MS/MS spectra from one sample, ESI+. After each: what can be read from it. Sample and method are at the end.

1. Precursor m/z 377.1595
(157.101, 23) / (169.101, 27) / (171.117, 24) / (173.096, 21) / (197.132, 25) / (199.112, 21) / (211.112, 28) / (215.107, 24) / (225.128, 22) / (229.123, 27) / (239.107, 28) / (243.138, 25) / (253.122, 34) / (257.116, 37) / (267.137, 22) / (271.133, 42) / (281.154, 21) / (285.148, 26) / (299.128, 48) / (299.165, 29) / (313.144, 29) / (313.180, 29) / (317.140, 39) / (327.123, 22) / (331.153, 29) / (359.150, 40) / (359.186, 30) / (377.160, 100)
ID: Ion formula C20H25O7+; adduct and structure open. It comes off at 6.5 min.
Peak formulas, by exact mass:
  m/z 377.160 precursor
  m/z 331.153 C19H23O5+ (loss of CH2O2)
  m/z 327.123 C19H19O5+ (loss of CH6O2)
  m/z 313.144 C19H21O4+ (loss of CH2O2 + H2O)
  m/z 299.165 C19H23O3+ (loss of CH2O4)
  m/z 299.128 C18H19O4+ (loss of C2H6O3)
  m/z 285.148 C18H21O3+ (loss of C2H4O4)
  m/z 281.154 C19H21O2+ (loss of CH4O5)
  m/z 271.133 C17H19O3+
  m/z 267.137 C18H19O2+
  m/z 253.122 C17H17O2+
  m/z 243.138 C16H19O2+
  m/z 239.107 C16H15O2+
  m/z 229.123 C15H17O2+
  m/z 225.128 C16H17O+
  m/z 215.107 C14H15O2+
  m/z 211.112 C15H15O+
  m/z 199.112 C14H15O+
  m/z 197.132 C15H17+
  m/z 173.096 C12H13O+
  m/z 171.117 C13H15+
  m/z 169.101 C13H13+
  m/z 157.101 C12H13+

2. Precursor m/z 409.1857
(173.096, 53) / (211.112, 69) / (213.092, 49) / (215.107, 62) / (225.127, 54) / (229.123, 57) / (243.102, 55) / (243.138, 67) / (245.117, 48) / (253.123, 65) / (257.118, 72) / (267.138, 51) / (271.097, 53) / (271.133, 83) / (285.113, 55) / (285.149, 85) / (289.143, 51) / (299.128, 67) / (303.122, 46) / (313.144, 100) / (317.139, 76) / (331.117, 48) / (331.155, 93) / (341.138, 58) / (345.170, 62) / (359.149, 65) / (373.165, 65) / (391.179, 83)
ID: Ion C21H29O8+, likely [M+H]+ of C21H28O8; structure open. It comes off at 6.6 min.
Peak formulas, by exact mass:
  m/z 373.165 C21H25O6+ (loss of 2 H2O)
  m/z 359.149 C20H23O6+ (loss of CH6O2)
  m/z 345.170 C20H25O5+ (loss of CH2O2 + H2O)
  m/z 341.138 C20H21O5+ (loss of CH8O3)
  m/z 331.155 C19H23O5+ (loss of C2H6O3)
  m/z 331.117 C18H19O6+ (loss of C3H10O2)
  m/z 317.139 C18H21O5+ (loss of C3H8O3)
  m/z 313.144 C19H21O4+ (loss of C2H8O4)
  m/z 303.122 C17H19O5+
  m/z 299.128 C18H19O4+
  m/z 289.143 C17H21O4+
  m/z 285.149 C18H21O3+
  m/z 271.133 C17H19O3+
  m/z 267.138 C18H19O2+
  m/z 257.118 C16H17O3+
  m/z 245.117 C15H17O3+
  m/z 243.138 C16H19O2+
  m/z 243.102 C15H15O3+
  m/z 229.123 C15H17O2+
  m/z 225.127 C16H17O+
  m/z 215.107 C14H15O2+
  m/z 213.092 C14H13O2+
  m/z 211.112 C15H15O+
  m/z 173.096 C12H13O+

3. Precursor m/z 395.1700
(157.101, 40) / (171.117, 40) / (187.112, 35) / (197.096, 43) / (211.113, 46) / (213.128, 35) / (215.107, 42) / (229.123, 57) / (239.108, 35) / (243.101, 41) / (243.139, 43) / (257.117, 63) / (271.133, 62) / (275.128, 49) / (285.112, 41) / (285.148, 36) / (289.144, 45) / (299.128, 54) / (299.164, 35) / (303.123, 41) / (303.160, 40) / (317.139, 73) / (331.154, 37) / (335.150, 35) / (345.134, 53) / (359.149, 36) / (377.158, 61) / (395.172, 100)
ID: Ion formula C20H27O8+; adduct and structure open. It comes off at 6.7 min.
Peak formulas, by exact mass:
  m/z 395.172 precursor
  m/z 359.149 C20H23O6+ (loss of 2 H2O)
  m/z 345.134 C19H21O6+ (loss of CH6O2)
  m/z 335.150 C18H23O6+ (loss of C2H4O2)
  m/z 331.154 C19H23O5+ (loss of CH2O2 + H2O)
  m/z 317.139 C18H21O5+ (loss of C2H6O3)
  m/z 303.160 C18H23O4+ (loss of C2H4O4)
  m/z 303.123 C17H19O5+ (loss of C3H8O3)
  m/z 299.164 C19H23O3+ (loss of CH4O5)
  m/z 299.128 C18H19O4+ (loss of C2H8O4)
  m/z 289.144 C17H21O4+
  m/z 285.148 C18H21O3+
  m/z 285.112 C17H17O4+
  m/z 275.128 C16H19O4+
  m/z 271.133 C17H19O3+
  m/z 257.117 C16H17O3+
  m/z 243.139 C16H19O2+
  m/z 243.101 C15H15O3+
  m/z 229.123 C15H17O2+
  m/z 215.107 C14H15O2+
  m/z 213.128 C15H17O+
  m/z 197.096 C14H13O+
  m/z 187.112 C13H15O+
  m/z 171.117 C13H15+
  m/z 157.101 C12H13+

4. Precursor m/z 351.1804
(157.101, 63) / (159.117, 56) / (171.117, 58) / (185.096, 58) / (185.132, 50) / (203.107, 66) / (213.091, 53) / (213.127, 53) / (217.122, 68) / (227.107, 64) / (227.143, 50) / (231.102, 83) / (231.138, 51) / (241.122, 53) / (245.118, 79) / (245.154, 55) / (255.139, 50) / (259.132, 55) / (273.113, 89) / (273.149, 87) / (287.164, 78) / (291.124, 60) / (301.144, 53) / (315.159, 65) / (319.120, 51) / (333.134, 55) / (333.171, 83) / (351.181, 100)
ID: Ion C19H27O6+, likely [M+H]+ of C19H26O6; structure open. It comes off at 6.7 min.
Peak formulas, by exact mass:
  m/z 351.181 precursor
  m/z 333.171 C19H25O5+ (loss of H2O)
  m/z 315.159 C19H23O4+ (loss of 2 H2O)
  m/z 301.144 C18H21O4+ (loss of CH6O2)
  m/z 287.164 C18H23O3+ (loss of CH2O2 + H2O)
  m/z 273.149 C17H21O3+ (loss of C2H6O3)
  m/z 273.113 C16H17O4+ (loss of C3H10O2)
  m/z 255.139 C17H19O2+ (loss of C2H8O4)
  m/z 245.154 C16H21O2+
  m/z 245.118 C15H17O3+
  m/z 241.122 C16H17O2+
  m/z 231.138 C15H19O2+
  m/z 231.102 C14H15O3+
  m/z 227.143 C16H19O+
  m/z 217.122 C14H17O2+
  m/z 213.127 C15H17O+
  m/z 203.107 C13H15O2+
  m/z 185.132 C14H17+
  m/z 185.096 C13H13O+
  m/z 171.117 C13H15+
  m/z 159.117 C12H15+
  m/z 157.101 C12H13+

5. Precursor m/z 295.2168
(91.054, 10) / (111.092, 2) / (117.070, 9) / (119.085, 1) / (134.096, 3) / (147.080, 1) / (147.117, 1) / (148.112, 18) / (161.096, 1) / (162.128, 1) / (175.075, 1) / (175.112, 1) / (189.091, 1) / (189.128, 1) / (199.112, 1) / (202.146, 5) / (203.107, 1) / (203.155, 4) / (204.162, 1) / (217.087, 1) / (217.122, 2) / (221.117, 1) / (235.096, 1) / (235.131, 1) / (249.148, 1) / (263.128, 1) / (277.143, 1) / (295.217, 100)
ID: Ion formula C20H27N2+; adduct and structure open. It comes off at 6.8 min.
Peak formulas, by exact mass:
  m/z 295.217 precursor
  m/z 203.155 C13H19N2+ (loss of C7H8)
  m/z 202.146 C13H18N2+•
  m/z 162.128 C11H16N+
  m/z 148.112 C10H14N+
  m/z 147.117 C11H15+
  m/z 134.096 C9H12N+
  m/z 119.085 C9H11+
  m/z 117.070 C9H9+
  m/z 111.092 C6H11N2+
  m/z 91.054 C7H7+

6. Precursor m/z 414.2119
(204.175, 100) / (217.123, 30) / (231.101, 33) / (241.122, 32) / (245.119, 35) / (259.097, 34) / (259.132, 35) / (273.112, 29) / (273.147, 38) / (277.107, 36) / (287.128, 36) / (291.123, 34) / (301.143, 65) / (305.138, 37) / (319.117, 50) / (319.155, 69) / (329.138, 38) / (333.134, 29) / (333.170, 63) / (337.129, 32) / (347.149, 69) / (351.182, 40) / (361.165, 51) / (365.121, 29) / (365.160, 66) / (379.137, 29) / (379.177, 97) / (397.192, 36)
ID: Ion formula C20H32NO8+; adduct and structure open. It comes off at 6.8 min.
Peak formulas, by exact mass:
  m/z 365.160 C19H25O7+ (loss of CH7NO)
  m/z 361.165 C20H25O6+ (loss of 2 H2O + NH3)
  m/z 347.149 C19H23O6+ (loss of CH9NO2)
  m/z 337.129 C17H21O7+ (loss of C3H11NO)
  m/z 333.170 C19H25O5+ (loss of CH7NO3)
  m/z 333.134 C18H21O6+ (loss of C2H11NO2)
  m/z 329.138 C19H21O5+ (loss of CH11NO3)
  m/z 319.155 C18H23O5+ (loss of C2H9NO3)
  m/z 319.117 C17H19O6+ (loss of C3H13NO2)
  m/z 305.138 C17H21O5+
  m/z 301.143 C18H21O4+
  m/z 287.128 C17H19O4+
  m/z 217.123 C14H17O2+
  m/z 204.175 C14H22N+

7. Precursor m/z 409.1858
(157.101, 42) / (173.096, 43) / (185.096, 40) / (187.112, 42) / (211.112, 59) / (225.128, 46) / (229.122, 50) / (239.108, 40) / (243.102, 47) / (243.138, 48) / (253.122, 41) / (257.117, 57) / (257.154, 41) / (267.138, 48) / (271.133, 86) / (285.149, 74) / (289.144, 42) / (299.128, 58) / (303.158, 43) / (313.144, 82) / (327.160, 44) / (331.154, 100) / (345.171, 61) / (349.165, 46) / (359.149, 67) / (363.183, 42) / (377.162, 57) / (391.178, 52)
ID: No confident match or formula. It comes off at 6.9 min.

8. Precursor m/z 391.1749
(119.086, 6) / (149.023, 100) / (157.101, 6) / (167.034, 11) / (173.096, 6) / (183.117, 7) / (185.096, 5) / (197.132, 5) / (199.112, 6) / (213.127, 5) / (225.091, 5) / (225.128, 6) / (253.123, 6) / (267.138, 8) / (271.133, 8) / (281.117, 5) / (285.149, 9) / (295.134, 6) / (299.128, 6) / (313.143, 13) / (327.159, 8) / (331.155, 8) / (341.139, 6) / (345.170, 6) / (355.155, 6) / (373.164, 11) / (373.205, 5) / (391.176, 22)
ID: Ion formula C21H27O7+; adduct and structure open. It comes off at 6.9 min.
Peak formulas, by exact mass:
  m/z 391.176 precursor
  m/z 373.164 C21H25O6+ (loss of H2O)
  m/z 345.170 C20H25O5+ (loss of CH2O2)
  m/z 341.139 C20H21O5+ (loss of CH6O2)
  m/z 331.155 C19H23O5+ (loss of C2H4O2)
  m/z 327.159 C20H23O4+ (loss of CH2O2 + H2O)
  m/z 313.143 C19H21O4+ (loss of C2H6O3)
  m/z 299.128 C18H19O4+ (loss of C3H8O3)
  m/z 295.134 C19H19O3+ (loss of C2H8O4)
  m/z 285.149 C18H21O3+
  m/z 281.117 C18H17O3+
  m/z 271.133 C17H19O3+
  m/z 267.138 C18H19O2+
  m/z 253.123 C17H17O2+
  m/z 225.128 C16H17O+
  m/z 225.091 C15H13O2+
  m/z 213.127 C15H17O+
  m/z 199.112 C14H15O+
  m/z 197.132 C15H17+
  m/z 185.096 C13H13O+
  m/z 183.117 C14H15+
  m/z 173.096 C12H13O+
  m/z 167.034 C8H7O4+
  m/z 157.101 C12H13+
  m/z 149.023 C8H5O3+
  m/z 119.086 C9H11+

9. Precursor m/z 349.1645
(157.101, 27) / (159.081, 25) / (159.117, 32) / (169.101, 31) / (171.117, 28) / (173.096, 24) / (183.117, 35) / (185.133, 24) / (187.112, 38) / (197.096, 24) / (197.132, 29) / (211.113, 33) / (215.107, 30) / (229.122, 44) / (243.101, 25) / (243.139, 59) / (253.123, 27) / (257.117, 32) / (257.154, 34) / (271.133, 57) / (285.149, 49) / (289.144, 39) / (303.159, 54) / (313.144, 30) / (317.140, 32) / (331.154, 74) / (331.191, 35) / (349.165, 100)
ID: Ion formula C19H25O6+; adduct and structure open. It comes off at 7.0 min.
Peak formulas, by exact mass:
  m/z 349.165 precursor
  m/z 331.154 C19H23O5+ (loss of H2O)
  m/z 313.144 C19H21O4+ (loss of 2 H2O)
  m/z 303.159 C18H23O4+ (loss of CH2O2)
  m/z 289.144 C17H21O4+ (loss of C2H4O2)
  m/z 285.149 C18H21O3+ (loss of CH2O2 + H2O)
  m/z 271.133 C17H19O3+ (loss of C2H6O3)
  m/z 257.154 C17H21O2+ (loss of C2H4O4)
  m/z 257.117 C16H17O3+ (loss of C3H8O3)
  m/z 243.139 C16H19O2+
  m/z 229.122 C15H17O2+
  m/z 215.107 C14H15O2+
  m/z 197.132 C15H17+
  m/z 197.096 C14H13O+
  m/z 187.112 C13H15O+
  m/z 185.133 C14H17+
  m/z 183.117 C14H15+
  m/z 173.096 C12H13O+
  m/z 171.117 C13H15+
  m/z 169.101 C13H13+
  m/z 159.117 C12H15+
  m/z 159.081 C11H11O+
  m/z 157.101 C12H13+

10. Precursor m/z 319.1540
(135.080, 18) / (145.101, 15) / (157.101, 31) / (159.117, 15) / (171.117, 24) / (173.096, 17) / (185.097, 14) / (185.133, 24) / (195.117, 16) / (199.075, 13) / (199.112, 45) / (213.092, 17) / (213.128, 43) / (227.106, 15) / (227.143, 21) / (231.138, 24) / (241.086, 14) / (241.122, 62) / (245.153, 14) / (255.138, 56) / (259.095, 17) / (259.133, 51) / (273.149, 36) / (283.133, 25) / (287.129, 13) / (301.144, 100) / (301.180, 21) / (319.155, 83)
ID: Ion formula C18H23O5+; adduct and structure open. It comes off at 7.0 min.
Peak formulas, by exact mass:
  m/z 319.155 precursor
  m/z 301.144 C18H21O4+ (loss of H2O)
  m/z 283.133 C18H19O3+ (loss of 2 H2O)
  m/z 273.149 C17H21O3+ (loss of CH2O2)
  m/z 259.133 C16H19O3+ (loss of C2H4O2)
  m/z 255.138 C17H19O2+ (loss of CH2O2 + H2O)
  m/z 245.153 C16H21O2+ (loss of C2H2O3)
  m/z 241.122 C16H17O2+ (loss of C2H6O3)
  m/z 241.086 C15H13O3+ (loss of C3H10O2)
  m/z 231.138 C15H19O2+ (loss of C3H4O3)
  m/z 227.143 C16H19O+ (loss of C2H4O4)
  m/z 227.106 C15H15O2+ (loss of C3H8O3)
  m/z 213.128 C15H17O+
  m/z 213.092 C14H13O2+
  m/z 199.112 C14H15O+
  m/z 199.075 C13H11O2+
  m/z 195.117 C15H15+
  m/z 185.133 C14H17+
  m/z 185.097 C13H13O+
  m/z 173.096 C12H13O+
  m/z 171.117 C13H15+
  m/z 159.117 C12H15+
  m/z 157.101 C12H13+
  m/z 145.101 C11H13+
  m/z 135.080 C9H11O+

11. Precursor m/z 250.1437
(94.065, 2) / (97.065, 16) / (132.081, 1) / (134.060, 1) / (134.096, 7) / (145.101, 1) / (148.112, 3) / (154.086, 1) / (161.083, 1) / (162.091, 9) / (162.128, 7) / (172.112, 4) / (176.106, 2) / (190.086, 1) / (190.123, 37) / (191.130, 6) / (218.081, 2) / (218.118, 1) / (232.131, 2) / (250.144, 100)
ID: Ion formula C14H20NO3+; adduct and structure open. It comes off at 7.1 min.
Peak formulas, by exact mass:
  m/z 250.144 precursor
  m/z 191.130 C12H17NO+•
  m/z 190.123 C12H16NO+ (loss of C2H4O2)
  m/z 176.106 C11H14NO+ (loss of C3H6O2)
  m/z 172.112 C12H14N+ (loss of C2H6O3)
  m/z 162.128 C11H16N+ (loss of C3H4O3)
  m/z 162.091 C10H12NO+ (loss of C4H8O2)
  m/z 148.112 C10H14N+
  m/z 134.096 C9H12N+
  m/z 97.065 C6H9O+
  m/z 94.065 C6H8N+

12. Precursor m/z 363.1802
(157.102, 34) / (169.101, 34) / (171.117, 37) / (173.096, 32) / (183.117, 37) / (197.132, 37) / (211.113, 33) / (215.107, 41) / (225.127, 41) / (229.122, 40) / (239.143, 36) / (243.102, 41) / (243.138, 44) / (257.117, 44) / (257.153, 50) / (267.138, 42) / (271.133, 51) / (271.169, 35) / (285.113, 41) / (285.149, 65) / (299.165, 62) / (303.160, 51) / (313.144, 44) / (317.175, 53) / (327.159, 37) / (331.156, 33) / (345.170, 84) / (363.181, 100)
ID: Ion formula C20H27O6+; adduct and structure open. It comes off at 7.2 min.
Peak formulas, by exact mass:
  m/z 363.181 precursor
  m/z 345.170 C20H25O5+ (loss of H2O)
  m/z 327.159 C20H23O4+ (loss of 2 H2O)
  m/z 317.175 C19H25O4+ (loss of CH2O2)
  m/z 313.144 C19H21O4+ (loss of CH6O2)
  m/z 303.160 C18H23O4+ (loss of C2H4O2)
  m/z 299.165 C19H23O3+ (loss of CH2O2 + H2O)
  m/z 285.149 C18H21O3+ (loss of C2H6O3)
  m/z 285.113 C17H17O4+ (loss of C3H10O2)
  m/z 271.169 C18H23O2+ (loss of C2H4O4)
  m/z 271.133 C17H19O3+ (loss of C3H8O3)
  m/z 267.138 C18H19O2+ (loss of C2H8O4)
  m/z 257.153 C17H21O2+
  m/z 257.117 C16H17O3+
  m/z 243.138 C16H19O2+
  m/z 243.102 C15H15O3+
  m/z 239.143 C17H19O+
  m/z 229.122 C15H17O2+
  m/z 225.127 C16H17O+
  m/z 215.107 C14H15O2+
  m/z 197.132 C15H17+
  m/z 183.117 C14H15+
  m/z 173.096 C12H13O+
  m/z 171.117 C13H15+
  m/z 169.101 C13H13+
  m/z 157.102 C12H13+

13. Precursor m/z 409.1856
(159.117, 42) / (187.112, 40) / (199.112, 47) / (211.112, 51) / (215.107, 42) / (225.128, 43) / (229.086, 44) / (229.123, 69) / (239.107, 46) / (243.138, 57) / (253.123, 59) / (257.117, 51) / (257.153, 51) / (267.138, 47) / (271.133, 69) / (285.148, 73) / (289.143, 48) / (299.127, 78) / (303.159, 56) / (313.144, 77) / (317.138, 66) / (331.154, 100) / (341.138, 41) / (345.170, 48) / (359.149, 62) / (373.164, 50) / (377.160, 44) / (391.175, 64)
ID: Ion C21H29O8+, likely [M+H]+ of C21H28O8; structure open. It comes off at 7.2 min.
Peak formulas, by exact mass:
  m/z 391.175 C21H27O7+ (loss of H2O)
  m/z 377.160 C20H25O7+ (loss of CH4O)
  m/z 373.164 C21H25O6+ (loss of 2 H2O)
  m/z 359.149 C20H23O6+ (loss of CH6O2)
  m/z 345.170 C20H25O5+ (loss of CH2O2 + H2O)
  m/z 341.138 C20H21O5+ (loss of CH8O3)
  m/z 331.154 C19H23O5+ (loss of C2H6O3)
  m/z 317.138 C18H21O5+ (loss of C3H8O3)
  m/z 313.144 C19H21O4+ (loss of C2H8O4)
  m/z 303.159 C18H23O4+
  m/z 299.127 C18H19O4+
  m/z 289.143 C17H21O4+
  m/z 285.148 C18H21O3+
  m/z 271.133 C17H19O3+
  m/z 267.138 C18H19O2+
  m/z 257.153 C17H21O2+
  m/z 257.117 C16H17O3+
  m/z 243.138 C16H19O2+
  m/z 229.123 C15H17O2+
  m/z 229.086 C14H13O3+
  m/z 225.128 C16H17O+
  m/z 215.107 C14H15O2+
  m/z 211.112 C15H15O+
  m/z 199.112 C14H15O+
  m/z 187.112 C13H15O+
  m/z 159.117 C12H15+

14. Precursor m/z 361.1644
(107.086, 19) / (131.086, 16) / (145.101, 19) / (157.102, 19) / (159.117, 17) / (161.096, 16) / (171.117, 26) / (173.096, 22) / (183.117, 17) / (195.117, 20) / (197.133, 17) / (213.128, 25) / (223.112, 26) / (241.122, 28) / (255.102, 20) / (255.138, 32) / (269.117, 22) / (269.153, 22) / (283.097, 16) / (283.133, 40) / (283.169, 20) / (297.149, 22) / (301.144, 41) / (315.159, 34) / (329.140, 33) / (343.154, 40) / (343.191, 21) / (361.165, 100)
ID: Ion formula C20H25O6+; adduct and structure open. It comes off at 7.3 min.
Peak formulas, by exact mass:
  m/z 361.165 precursor
  m/z 343.154 C20H23O5+ (loss of H2O)
  m/z 315.159 C19H23O4+ (loss of CH2O2)
  m/z 301.144 C18H21O4+ (loss of C2H4O2)
  m/z 297.149 C19H21O3+ (loss of CH2O2 + H2O)
  m/z 283.169 C19H23O2+ (loss of CH2O4)
  m/z 283.133 C18H19O3+ (loss of C2H6O3)
  m/z 283.097 C17H15O4+ (loss of C3H10O2)
  m/z 269.153 C18H21O2+ (loss of C2H4O4)
  m/z 269.117 C17H17O3+ (loss of C3H8O3)
  m/z 255.138 C17H19O2+
  m/z 255.102 C16H15O3+
  m/z 241.122 C16H17O2+
  m/z 223.112 C16H15O+
  m/z 213.128 C15H17O+
  m/z 197.133 C15H17+
  m/z 195.117 C15H15+
  m/z 183.117 C14H15+
  m/z 173.096 C12H13O+
  m/z 171.117 C13H15+
  m/z 161.096 C11H13O+
  m/z 159.117 C12H15+
  m/z 157.102 C12H13+
  m/z 145.101 C11H13+
  m/z 131.086 C10H11+
  m/z 107.086 C8H11+

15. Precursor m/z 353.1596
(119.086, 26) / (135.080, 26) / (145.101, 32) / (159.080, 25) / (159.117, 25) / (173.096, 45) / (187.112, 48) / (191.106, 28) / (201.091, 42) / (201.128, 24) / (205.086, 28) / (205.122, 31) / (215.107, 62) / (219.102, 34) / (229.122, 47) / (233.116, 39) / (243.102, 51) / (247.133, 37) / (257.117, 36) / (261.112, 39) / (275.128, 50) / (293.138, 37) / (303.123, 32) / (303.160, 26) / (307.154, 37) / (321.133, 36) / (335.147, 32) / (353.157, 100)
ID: Unassigned. It comes off at 7.4 min.

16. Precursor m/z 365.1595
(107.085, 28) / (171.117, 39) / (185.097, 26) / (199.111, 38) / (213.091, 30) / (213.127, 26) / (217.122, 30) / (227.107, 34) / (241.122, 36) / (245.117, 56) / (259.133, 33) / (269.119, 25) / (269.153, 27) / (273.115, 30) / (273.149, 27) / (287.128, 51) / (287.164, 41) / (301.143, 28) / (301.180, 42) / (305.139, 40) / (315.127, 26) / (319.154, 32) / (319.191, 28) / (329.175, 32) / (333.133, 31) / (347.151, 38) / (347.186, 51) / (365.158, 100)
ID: Ion C19H25O7+, likely [M+H]+ of C19H24O7; structure open. It comes off at 7.4 min.
Peak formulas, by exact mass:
  m/z 365.158 precursor
  m/z 333.133 C18H21O6+ (loss of CH4O)
  m/z 319.154 C18H23O5+ (loss of CH2O2)
  m/z 305.139 C17H21O5+ (loss of C2H4O2)
  m/z 301.143 C18H21O4+ (loss of CH2O2 + H2O)
  m/z 287.164 C18H23O3+ (loss of CH2O4)
  m/z 287.128 C17H19O4+ (loss of C2H6O3)
  m/z 273.149 C17H21O3+ (loss of C2H4O4)
  m/z 269.153 C18H21O2+ (loss of CH4O5)
  m/z 259.133 C16H19O3+
  m/z 245.117 C15H17O3+
  m/z 241.122 C16H17O2+
  m/z 227.107 C15H15O2+
  m/z 217.122 C14H17O2+
  m/z 213.127 C15H17O+
  m/z 213.091 C14H13O2+
  m/z 199.111 C14H15O+
  m/z 185.097 C13H13O+
  m/z 171.117 C13H15+
  m/z 107.085 C8H11+

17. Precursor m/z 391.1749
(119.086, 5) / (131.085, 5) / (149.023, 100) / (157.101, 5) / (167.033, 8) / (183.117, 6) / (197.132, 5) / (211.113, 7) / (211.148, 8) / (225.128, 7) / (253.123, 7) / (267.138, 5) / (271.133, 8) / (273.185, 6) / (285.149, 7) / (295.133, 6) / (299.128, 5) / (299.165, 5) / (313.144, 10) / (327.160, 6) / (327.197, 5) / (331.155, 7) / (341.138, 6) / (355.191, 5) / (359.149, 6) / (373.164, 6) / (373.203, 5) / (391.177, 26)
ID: Ion C21H27O7+, likely [M+H]+ of C21H26O7; structure open. It comes off at 7.4 min.
Peak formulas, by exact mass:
  m/z 391.177 precursor
  m/z 373.164 C21H25O6+ (loss of H2O)
  m/z 359.149 C20H23O6+ (loss of CH4O)
  m/z 341.138 C20H21O5+ (loss of CH6O2)
  m/z 331.155 C19H23O5+ (loss of C2H4O2)
  m/z 327.160 C20H23O4+ (loss of CH2O2 + H2O)
  m/z 313.144 C19H21O4+ (loss of C2H6O3)
  m/z 299.165 C19H23O3+ (loss of C2H4O4)
  m/z 299.128 C18H19O4+ (loss of C3H8O3)
  m/z 295.133 C19H19O3+ (loss of C2H8O4)
  m/z 285.149 C18H21O3+
  m/z 273.185 C18H25O2+
  m/z 271.133 C17H19O3+
  m/z 267.138 C18H19O2+
  m/z 253.123 C17H17O2+
  m/z 225.128 C16H17O+
  m/z 211.148 C16H19+
  m/z 211.113 C15H15O+
  m/z 197.132 C15H17+
  m/z 183.117 C14H15+
  m/z 167.033 C8H7O4+
  m/z 157.101 C12H13+
  m/z 149.023 C8H5O3+
  m/z 131.085 C10H11+
  m/z 119.086 C9H11+

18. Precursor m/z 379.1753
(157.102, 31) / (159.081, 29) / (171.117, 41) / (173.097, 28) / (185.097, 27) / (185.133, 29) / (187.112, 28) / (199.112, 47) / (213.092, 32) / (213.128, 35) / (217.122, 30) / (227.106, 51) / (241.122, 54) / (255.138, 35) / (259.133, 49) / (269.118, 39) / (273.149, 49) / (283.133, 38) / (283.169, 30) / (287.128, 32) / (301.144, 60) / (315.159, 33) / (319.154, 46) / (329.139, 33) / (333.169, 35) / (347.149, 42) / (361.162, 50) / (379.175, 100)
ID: Ion C20H27O7+, likely [M+H]+ of C20H26O7; structure open. It comes off at 7.4 min.
Peak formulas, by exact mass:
  m/z 379.175 precursor
  m/z 347.149 C19H23O6+ (loss of CH4O)
  m/z 333.169 C19H25O5+ (loss of CH2O2)
  m/z 329.139 C19H21O5+ (loss of CH6O2)
  m/z 319.154 C18H23O5+ (loss of C2H4O2)
  m/z 315.159 C19H23O4+ (loss of CH2O2 + H2O)
  m/z 301.144 C18H21O4+ (loss of C2H6O3)
  m/z 287.128 C17H19O4+ (loss of C3H8O3)
  m/z 283.169 C19H23O2+ (loss of CH4O5)
  m/z 283.133 C18H19O3+ (loss of C2H8O4)
  m/z 273.149 C17H21O3+
  m/z 269.118 C17H17O3+
  m/z 259.133 C16H19O3+
  m/z 255.138 C17H19O2+
  m/z 241.122 C16H17O2+
  m/z 227.106 C15H15O2+
  m/z 217.122 C14H17O2+
  m/z 213.128 C15H17O+
  m/z 213.092 C14H13O2+
  m/z 199.112 C14H15O+
  m/z 187.112 C13H15O+
  m/z 185.133 C14H17+
  m/z 185.097 C13H13O+
  m/z 173.097 C12H13O+
  m/z 171.117 C13H15+
  m/z 159.081 C11H11O+
  m/z 157.102 C12H13+

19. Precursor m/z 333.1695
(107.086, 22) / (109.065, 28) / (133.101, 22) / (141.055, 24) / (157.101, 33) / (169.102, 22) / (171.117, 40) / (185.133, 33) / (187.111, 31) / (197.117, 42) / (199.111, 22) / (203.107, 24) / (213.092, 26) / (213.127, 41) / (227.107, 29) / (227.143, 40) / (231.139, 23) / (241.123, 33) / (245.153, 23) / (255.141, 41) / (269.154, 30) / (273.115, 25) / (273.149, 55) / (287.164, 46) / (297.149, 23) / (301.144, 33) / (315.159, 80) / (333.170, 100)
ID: Ion formula C19H25O5+; adduct and structure open. It comes off at 7.6 min.
Peak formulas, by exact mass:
  m/z 333.170 precursor
  m/z 315.159 C19H23O4+ (loss of H2O)
  m/z 301.144 C18H21O4+ (loss of CH4O)
  m/z 297.149 C19H21O3+ (loss of 2 H2O)
  m/z 287.164 C18H23O3+ (loss of CH2O2)
  m/z 273.149 C17H21O3+ (loss of C2H4O2)
  m/z 269.154 C18H21O2+ (loss of CH2O2 + H2O)
  m/z 245.153 C16H21O2+ (loss of C3H4O3)
  m/z 241.123 C16H17O2+ (loss of C3H8O3)
  m/z 231.139 C15H19O2+
  m/z 227.143 C16H19O+
  m/z 227.107 C15H15O2+
  m/z 213.127 C15H17O+
  m/z 213.092 C14H13O2+
  m/z 203.107 C13H15O2+
  m/z 199.111 C14H15O+
  m/z 197.117 C11H17O3+
  m/z 187.111 C13H15O+
  m/z 185.133 C14H17+
  m/z 171.117 C13H15+
  m/z 169.102 C13H13+
  m/z 157.101 C12H13+
  m/z 141.055 C7H9O3+
  m/z 133.101 C10H13+
  m/z 109.065 C7H9O+
  m/z 107.086 C8H11+

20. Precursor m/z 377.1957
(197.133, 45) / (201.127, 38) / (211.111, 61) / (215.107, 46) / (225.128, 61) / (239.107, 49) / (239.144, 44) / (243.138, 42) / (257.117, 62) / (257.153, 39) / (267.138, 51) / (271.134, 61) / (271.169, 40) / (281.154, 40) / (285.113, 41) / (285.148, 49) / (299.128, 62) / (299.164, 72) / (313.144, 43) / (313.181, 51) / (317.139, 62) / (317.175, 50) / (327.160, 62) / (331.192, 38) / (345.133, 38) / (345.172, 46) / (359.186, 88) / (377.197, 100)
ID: Ion formula C21H29O6+; adduct and structure open. It comes off at 7.7 min.
Peak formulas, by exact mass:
  m/z 377.197 precursor
  m/z 359.186 C21H27O5+ (loss of H2O)
  m/z 327.160 C20H23O4+ (loss of CH6O2)
  m/z 317.175 C19H25O4+ (loss of C2H4O2)
  m/z 317.139 C18H21O5+ (loss of C3H8O)
  m/z 313.181 C20H25O3+ (loss of CH2O2 + H2O)
  m/z 313.144 C19H21O4+ (loss of C2H8O2)
  m/z 299.164 C19H23O3+ (loss of C2H6O3)
  m/z 299.128 C18H19O4+ (loss of C3H10O2)
  m/z 285.148 C18H21O3+ (loss of C3H8O3)
  m/z 281.154 C19H21O2+ (loss of C2H8O4)
  m/z 271.169 C18H23O2+
  m/z 271.134 C17H19O3+
  m/z 267.138 C18H19O2+
  m/z 257.153 C17H21O2+
  m/z 257.117 C16H17O3+
  m/z 243.138 C16H19O2+
  m/z 239.144 C17H19O+
  m/z 225.128 C16H17O+
  m/z 215.107 C14H15O2+
  m/z 211.111 C15H15O+
  m/z 201.127 C14H17O+
  m/z 197.133 C15H17+

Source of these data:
Source given for the study: environmental samples
Instrument: Q Exactive
Preparation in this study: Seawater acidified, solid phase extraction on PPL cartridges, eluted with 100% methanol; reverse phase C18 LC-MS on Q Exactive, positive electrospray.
Extract: solid phase extraction (PPL), methanol
Method: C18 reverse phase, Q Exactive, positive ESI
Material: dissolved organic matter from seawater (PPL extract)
Project: Lab ETNP 2017 and 2018
